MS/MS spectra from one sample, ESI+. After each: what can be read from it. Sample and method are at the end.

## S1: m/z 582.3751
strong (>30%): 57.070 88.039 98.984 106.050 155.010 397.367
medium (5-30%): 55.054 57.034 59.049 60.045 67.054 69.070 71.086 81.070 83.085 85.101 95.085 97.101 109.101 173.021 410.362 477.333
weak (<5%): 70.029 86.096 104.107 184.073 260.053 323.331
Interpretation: [M+H]+ of LPS 22:0, C28H56NO9P. It comes off at 3.5 min.

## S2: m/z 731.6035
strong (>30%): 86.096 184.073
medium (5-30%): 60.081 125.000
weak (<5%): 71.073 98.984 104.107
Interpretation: Assigned ions: 184.073 C5H15NO4P+, 125.000 C2H6O4P+, 86.096 C5H12N+, 60.081 C3H10N+. sphingomyelin; SM 36:1;O2; C41H83N2O6P; [M+H]+. It comes off at 3.5 min.

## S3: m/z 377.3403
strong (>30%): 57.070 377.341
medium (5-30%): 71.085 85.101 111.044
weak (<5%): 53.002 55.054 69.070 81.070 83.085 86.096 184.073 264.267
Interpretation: Assigned ions: 111.044 C6H7O2+, 71.085 C5H11+, 57.070 C4H9+. The ion is C25H45O2+. Class: Phenols. It comes off at 3.6 min.

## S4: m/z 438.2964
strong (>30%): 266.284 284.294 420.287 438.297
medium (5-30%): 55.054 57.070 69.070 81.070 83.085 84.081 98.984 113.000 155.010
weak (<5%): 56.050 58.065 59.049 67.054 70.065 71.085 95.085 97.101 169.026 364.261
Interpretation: The precursor loses H2O (water) to 420.287. Tentative: LPE O-16:1 (C21H44NO6P, [M+H]+). (ether lysophosphatidylethanolamine). It comes off at 3.6 min.

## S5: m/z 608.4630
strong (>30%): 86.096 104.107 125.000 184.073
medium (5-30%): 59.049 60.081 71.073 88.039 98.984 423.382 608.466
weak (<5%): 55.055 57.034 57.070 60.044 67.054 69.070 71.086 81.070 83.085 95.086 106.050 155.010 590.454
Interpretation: Peaks explained: 184.073 C5H15NO4P+, 125.000 C2H6O4P+, 104.107 C5H14NO+, 86.096 C5H12N+. Lipid: LPC 24:0 (C32H66NO7P, [M+H]+). The spectrum gives chain length, not branching or attachment site. It comes off at 3.6 min.

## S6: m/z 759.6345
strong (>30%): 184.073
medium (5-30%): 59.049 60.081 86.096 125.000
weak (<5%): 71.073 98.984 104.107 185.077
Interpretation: Assigned ions: 184.073 C5H15NO4P+, 125.000 C2H6O4P+, 86.096 C5H12N+. SM 38:1;O2, C43H87N2O6P, [M+H]+; sphingomyelin by its class-specific fragments. Sum composition; the individual chains are not resolved. It comes off at 3.6 min.

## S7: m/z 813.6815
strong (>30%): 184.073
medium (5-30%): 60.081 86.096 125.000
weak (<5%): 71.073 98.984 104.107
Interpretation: Fragment formulas: 184.073 C5H15NO4P+, 125.000 C2H6O4P+, 86.096 C5H12N+, 60.081 C3H10N+. [M+H]+ of SM 42:2;O2, C47H93N2O6P (rule-based lipid annotation). It comes off at 3.7 min.

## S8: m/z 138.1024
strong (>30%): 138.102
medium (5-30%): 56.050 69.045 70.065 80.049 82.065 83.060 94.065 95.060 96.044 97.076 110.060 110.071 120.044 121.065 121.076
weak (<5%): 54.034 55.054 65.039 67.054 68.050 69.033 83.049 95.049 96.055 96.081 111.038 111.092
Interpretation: Assigned ions: 97.076 C5H9N2+, 95.060 C5H7N2+. The ion is C7H12N3+. It comes off at 3.8 min.

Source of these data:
Source: Mus musculus
MS platform: Q Exactive
Study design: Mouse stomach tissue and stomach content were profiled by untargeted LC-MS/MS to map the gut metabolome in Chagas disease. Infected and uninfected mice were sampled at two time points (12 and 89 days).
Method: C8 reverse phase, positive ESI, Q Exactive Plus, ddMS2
Health: Chagas disease (infected)
Material: stomach tissue
Stomach position: right
Time: 89 days
Study: Mice GIMap Stomach Positive
MassIVE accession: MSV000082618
